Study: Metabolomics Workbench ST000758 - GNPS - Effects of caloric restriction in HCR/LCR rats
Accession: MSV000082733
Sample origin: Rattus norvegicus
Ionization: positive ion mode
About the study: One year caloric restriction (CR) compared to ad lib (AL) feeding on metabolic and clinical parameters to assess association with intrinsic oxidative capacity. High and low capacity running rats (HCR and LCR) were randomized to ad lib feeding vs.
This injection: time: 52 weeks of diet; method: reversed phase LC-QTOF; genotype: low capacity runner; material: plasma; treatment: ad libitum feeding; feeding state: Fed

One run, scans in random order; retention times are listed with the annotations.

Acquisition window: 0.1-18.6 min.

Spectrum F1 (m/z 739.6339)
- very strong (over 70%): 739.6312 [C47H83N2O4+ precursor]
- medium (10 to 30%): 370.3543; 369.3509 [C27H45+]
- weak (up to 10%): 59.0630; 371.1865; 704.5768; 727.5605; 161.1311; 147.1186; 243.2102; 335.2271; 722.5982; 737.2682; 385.3502; 149.1328; 175.1469; 722.6564; 359.2167; 203.1837; 157.1211
What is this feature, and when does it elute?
Ion formula C47H83N2O4+; adduct and structure open. Another ion of the same compound would help confirm this. RT = 8.6 min

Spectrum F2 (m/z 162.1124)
- very strong (over 70%): 162.1126 [C7H16NO3+ precursor]
- medium (10 to 30%): 102.0916 [C5H12NO+ (loss of C2H4O2)]; 103.0398 [C4H7O3+ (loss of C3H9N)]
- weak (up to 10%): 120.9659; 60.0835; 85.0290 [C4H5O2+ (loss of C3H11NO)]; 58.0668; 57.0368; 59.0737; 85.0421; 57.0332 [C3H5O+ (loss of C4H11NO2)]
Identity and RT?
Ion formula C7H16NO3+; adduct and structure open. RT = 0.4 min

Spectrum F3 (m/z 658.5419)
- very strong (over 70%): 658.5392 [C41H72NO5+ precursor]; 623.5073 [C41H67O4+ (loss of H2O + NH3)]
- strong (30 to 70%): 641.5129 [C41H69O5+ (loss of NH3)]; 337.2722 [C21H37O3+]
- medium (10 to 30%): 339.2930 [C24H37N+•]; 269.2255 [C20H29+]; 361.2732 [C23H37O3+]
- weak (up to 10%): 287.2355 [C20H31O+]; 203.1780; 369.3636; 285.2254; 245.2479 [C15H33O2+]; 359.2613; 189.1646 [C14H21+]; 616.4394; 121.1037; 145.1008; 499.3638; 201.1640; 107.0859; 173.1350; 195.1175; 339.3177; 149.1319; 263.2191; 143.0874
Identity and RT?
DG 38:6, C41H68O5, [M+NH4]+; diacylglycerol by its class-specific fragments. RT = 7.3 min

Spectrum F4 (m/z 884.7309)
- very strong (over 70%): 884.7193; 867.7047 [C55H95O7+ (loss of NH3)]
- medium (10 to 30%): 613.4809 [C39H65O5+]; 587.4653 [C37H63O5+]; 573.4874 [C37H65O4+]; 611.4664 [C39H63O5+]; 575.5023 [C37H67O4+]
- weak (up to 10%): 589.4819 [C37H65O5+]; 849.6927 [C55H93O6+ (loss of H2O + NH3)]; 277.2153 [C18H29O2+]; 585.4504 [C37H61O5+]; 549.4852 [C35H65O4+]; 523.4757; 219.1741
Which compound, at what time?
Likely formula C55H94O7 ([M+NH4]+, ion C55H98NO7+). Class: Glycerolipids. RT = 9.0 min

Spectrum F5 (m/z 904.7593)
- very strong (over 70%): 904.7556 [C55H102NO8+ precursor]
- medium (10 to 30%): 869.7208 [C55H97O7+ (loss of H2O + NH3)]; 575.5028 [C37H67O4+]; 613.4805
- weak (up to 10%): 589.4835 [C37H65O5+]; 745.5909 [C45H79NO7+•]; 851.7079; 587.4672 [C37H63O5+]; 769.6318; 615.4937; 531.4002; 507.4026 [C31H55O5+]; 491.3683 [C37H47+]; 277.2157 [C18H29O2+]; 887.7094; 467.3749 [C28H51O5+]; 577.5150; 489.3521 [C37H45+]; 533.4208 [C33H57O5+]; 605.4673; 886.7483 [C55H100NO7+ (loss of H2O)]; 631.4930 [C39H67O6+]; 607.4808; 595.4765; 505.3988; 787.6461; 513.3848; 851.7437; 786.6432; 333.2411; 603.5213; 607.5056; 591.4955; 313.2690; 755.6013; 630.4946
Identity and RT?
Ion formula C55H102NO8+; adduct and structure open. Class: Glycerolipids. RT = 8.6 min

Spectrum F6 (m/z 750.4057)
- very strong (over 70%): 397.3828; 709.3832 [C40H47F2N8O2+ (loss of C2H3N)]
- medium (10 to 30%): 369.3527; 750.4147 [C42H50F2N9O2+ precursor]; 88.1131 [C5H14N+]
- weak (up to 10%): 715.5975; 701.5527; 301.2180; 319.2253; 733.6134; 337.2338; 175.1500; 243.2054; 697.5875; 161.1344
Identity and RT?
C42H50F2N9O2+ fits the precursor and fragments; [M+H]+ of C42H49F2N9O2. Structure not assigned. RT = 9.1 min

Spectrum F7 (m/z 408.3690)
- very strong (over 70%): 195.1219 [C8H19O5+]
- strong (30 to 70%): 391.3441 [C22H47O5+ (loss of NH3)]
- medium (10 to 30%): 408.3695 [C22H50NO5+ precursor]; 133.0871; 149.0239; 89.0605
- weak (up to 10%): 391.2893; 177.1111; 167.0342; 279.1614; 151.0979
Annotation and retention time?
Likely formula C22H46O5 ([M+NH4]+, ion C22H50NO5+). Class: Organooxygen compounds. RT = 2.7 min.
Possible structures for C22H46O5 [M+NH4]+ (probability): 0.50 2-[2-[2-(2-tetradecoxyethoxy)ethoxy]ethoxy]ethanol, CCCCCCCCCCCCCCOCCOCCOCCOCCO; 0.50 not listed

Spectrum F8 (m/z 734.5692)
- very strong (over 70%): 734.5690 [C45H77NNaO5+ precursor]
- strong (30 to 70%): 369.3515
- medium (10 to 30%): 717.5428 [C45H74NaO5+ (loss of NH3)]
- weak (up to 10%): 349.2015 [C20H29O5+]; 331.1912 [C20H27O4+]; 383.3293; 716.5573 [C45H75NNaO4+ (loss of H2O)]; 609.2476; 593.5602 [C40H74NaO+ (loss of C5H3NO4)]; 699.5324; 601.5184; 732.1986; 184.0732 [C10H11NNaO+]; 367.3375 [C27H43+]; 370.3506; 716.5999; 366.2319; 366.2069; 161.1325; 147.1189; 123.1154; 593.5385; 356.9771; 313.1723; 175.1498; 257.2337; 348.2158; 706.5660; 243.2192; 135.1182; 706.5972; 215.1805; 699.5551; 463.3596; 149.1324; 163.1486
Which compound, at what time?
Formula C45H77NO5 ([M+Na]+), rings plus double bonds: 8. No structure assigned. RT = 7.6 min

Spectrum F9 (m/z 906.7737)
- very strong (over 70%): 906.7732 [C55H104NO8+ precursor]
- strong (30 to 70%): 871.7347 [C55H99O7+ (loss of H2O + NH3)]; 615.4976
- medium (10 to 30%): 747.6063 [C45H81NO7+•]; 589.4825 [C37H65O5+]; 577.5184 [C37H69O4+]
- weak (up to 10%): 491.3727 [C30H51O5+]; 853.7266 [C55H97O6+ (loss of 2 H2O + NH3)]; 277.2159 [C18H29O2+]; 533.4206 [C33H57O5+]; 597.4860; 505.3794; 888.7687; 587.4836; 757.6315; 517.4216; 369.3611; 591.4896; 903.8498; 889.7579; 788.6801; 493.3937; 771.6369; 467.3702; 507.4015; 313.2730; 265.2591; 731.6216
Annotation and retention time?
Ion formula C55H104NO8+; adduct and structure open. Class: Glycerolipids. RT = 8.8 min

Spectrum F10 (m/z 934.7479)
- very strong (over 70%): 917.7230 [C57H98NaO7+ (loss of NH3)]
- strong (30 to 70%): 899.7634; 575.4996 [C35H68NaO4+]; 615.4984; 775.6430; 605.5505
- medium (10 to 30%): 617.5099 [C37H70NaO5+]; 661.4850 [C41H66NaO5+]; 637.4790 [C39H66NaO5+]; 881.7532 [C56H99NO6+•]
- weak (up to 10%): 589.4863 [C37H65O5+]; 643.5335 [C41H71O5+]; 635.4624 [C39H64NaO5+]; 491.3738; 599.5029; 277.2143 [C16H30NaO2+]; 577.5146 [C35H70NaO4+]; 601.5103; 623.4898; 601.5288; 533.4221; 613.4705
Annotation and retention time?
Ion formula C57H101NNaO7+; adduct and structure open. Another ion of the same compound would help confirm this. RT = 9.2 min

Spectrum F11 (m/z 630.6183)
- very strong (over 70%): 630.6174 [C42H80NO2+ precursor]
- medium (10 to 30%): 264.2680 [C18H34N+]
- weak (up to 10%): 612.6058 [C42H78NO+ (loss of H2O)]; 282.2784 [C18H36NO+]; 612.5843 [C42H76O2+•]; 252.2661; 600.6353; 600.5984; 262.2559; 595.4082; 455.3438; 264.3135; 357.0784; 613.4375
Annotation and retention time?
Ion formula C42H80NO2+; adduct and structure open. Class: Sphingolipids. RT = 8.5 min

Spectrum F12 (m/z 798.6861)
- very strong (over 70%): 391.2837 [C24H39O4+]
- strong (30 to 70%): 780.6738 [C47H90NO7+ (loss of H2O)]
- medium (10 to 30%): 618.6182 [C41H80NO2+ (loss of C6H12O6)]; 149.0229 [C8H5O3+]
- weak (up to 10%): 279.1598 [C16H23O4+]; 264.2667; 167.0345 [C8H7O4+]; 465.3607; 439.3395; 605.5324 [C35H73O7+ (loss of C12H19NO)]; 738.5756; 369.3519 [C27H45+]; 636.6329; 763.6453; 780.6318; 577.5195; 600.6039; 113.1308; 780.5464; 588.5949
What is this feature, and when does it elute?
Likely formula C47H91NO8 ([M+H]+, ion C47H92NO8+). RT = 8.2 min

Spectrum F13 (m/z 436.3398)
- very strong (over 70%): 436.3422 [C26H46NO4+ precursor]; 391.2859 [C24H39O4+ (loss of C2H7N)]
- strong (30 to 70%): 149.0228 [C8H5O3+]
- medium (10 to 30%): 279.1573; 419.3154 [C26H43O4+ (loss of NH3)]
- weak (up to 10%): 184.0705; 261.1418; 113.1334 [C8H17+]; 167.0350 [C8H7O4+]; 256.9559; 71.0893; 419.2324; 127.1491 [C9H19+]; 401.2641; 88.1132; 383.3204; 419.3734; 401.2147; 382.1166; 365.2275; 113.0617; 169.1263; 195.1177; 275.1579; 237.1868; 236.1685; 419.3406; 401.3532; 373.3365; 57.0766
Annotation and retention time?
Likely formula C26H42O4 ([M+NH4]+, ion C26H46NO4+). Class: Benzene and substituted derivatives. RT = 3.5 min

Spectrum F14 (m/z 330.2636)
- very strong (over 70%): 277.2155 [C18H29O2+ (loss of 2 H2O + NH3)]; 295.2263 [C18H31O3+ (loss of H2O + NH3)]
- strong (30 to 70%): 91.0546 [C7H7+]; 313.1477; 149.0226; 330.2665 [C18H36NO4+ precursor]
- medium (10 to 30%): 195.1380; 155.1074 [C9H15O2+ (loss of C9H21NO2)]; 205.0839; 313.2354; 161.1332 [C12H17+ (loss of C6H19NO4)]; 259.2074 [C18H27O+ (loss of H9NO3)]; 173.1172 [C9H17O3+ (loss of C9H19NO)]; 107.0843; 171.1025 [C9H15O3+ (loss of C9H21NO)]; 95.0863 [C7H11+]; 93.0709 [C7H9+]; 67.0548 [C5H7+]; 313.2009
- weak (up to 10%): 125.0963 [C8H13O+]; 81.0708 [C6H9+]; 109.0980; 133.1003 [C10H13+ (loss of C8H23NO4)]; 193.1185; 249.2159; 135.1186; 55.0580; 312.2659; 185.1177 [C10H17O3+ (loss of C8H19NO)]; 95.0561; 231.2005; 97.0639 [C6H9O+]; 313.2968; 241.1953 [C18H25+ (loss of H11NO4)]; 79.0563; 81.0318
Annotation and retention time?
Likely formula C18H32O4 ([M+NH4]+, ion C18H36NO4+). RT = 0.6 min

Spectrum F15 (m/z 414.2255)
- very strong (over 70%): 397.2010 [C24H29O5+ (loss of NH3)]; 119.0858 [C9H11+]
- strong (30 to 70%): 414.2264 [C24H32NO5+ precursor]
- medium (10 to 30%): 263.1271 [C15H19O4+ (loss of C9H13NO)]; 135.0806 [C9H11O+]
- weak (up to 10%): 133.0642 [C9H9O+]; 247.1330 [C15H19O3+ (loss of C9H13NO2)]; 107.0863 [C8H11+]; 129.0542 [C6H9O3+]; 159.1158; 199.1090; 217.1222; 207.1011; 397.3058; 187.1123; 88.1129; 157.1005
Identity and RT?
Ion formula C24H32NO5+; adduct and structure open. RT = 1.0 min

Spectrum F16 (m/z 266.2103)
- very strong (over 70%): 266.2111 [C16H28NO2+ precursor]
- medium (10 to 30%): 224.1640 [C13H22NO2+ (loss of C3H6)]; 178.1580; 136.0748
- weak (up to 10%): 206.1549 [C13H20NO+ (loss of C3H8O)]; 94.0654 [C6H8N+ (loss of C10H20O2)]; 118.0643 [C8H8N+ (loss of C8H20O2)]; 91.0536 [C7H7+ (loss of C9H21NO2)]; 122.0608 [C7H8NO+ (loss of C9H20O)]; 108.0799 [C7H10N+ (loss of C9H18O2)]; 164.1413; 166.1598 [C11H20N+ (loss of C5H8O2)]; 93.0708 [C7H9+ (loss of C9H19NO2)]; 132.0834; 176.1393; 107.0732; 79.0568; 150.1251; 105.0700 [C8H9+ (loss of C8H19NO2)]; 189.1357; 119.0856 [C9H11+ (loss of C7H17NO2)]; 133.1018 [C10H13+ (loss of C6H15NO2)]; 133.0652 [C9H9O+ (loss of C7H19NO)]; 82.0642; 80.0496; 115.0749; 106.0707; 120.0824; 77.0375; 81.0698; 149.0587; 224.1360; 109.0630; 249.1557; 147.0826; 154.0871
Identity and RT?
Ion formula C16H28NO2+; adduct and structure open. RT = 0.9 min

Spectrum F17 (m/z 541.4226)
- very strong (over 70%): 369.3524 [C27H45+ (loss of C8H12O4)]
- medium (10 to 30%): 147.1150
- weak (up to 10%): 383.3324; 111.0936
Identity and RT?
Ion formula C35H57O4+; adduct and structure open. Class: Steroids and steroid derivatives. RT = 5.5 min

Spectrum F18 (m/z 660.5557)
- very strong (over 70%): 660.5541 [C41H74NO5+ precursor]
- strong (30 to 70%): 339.2894 [C21H39O3+]; 643.5247
- medium (10 to 30%): 625.5143; 369.3528 [C27H45+]; 287.2372 [C20H31O+]
- weak (up to 10%): 361.2701; 313.2735 [C19H37O3+]; 337.2732 [C21H37O3+]; 269.2271 [C20H29+]; 387.2891 [C25H39O3+]; 203.1823; 582.4885; 389.3169; 135.1151; 625.5623; 313.2549; 265.2542; 133.1012; 397.3824; 131.0854; 363.2865; 121.1021
Identity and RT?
Likely formula C41H70O5 ([M+NH4]+, ion C41H74NO5+). Class: Glycerolipids. RT = 7.6 min
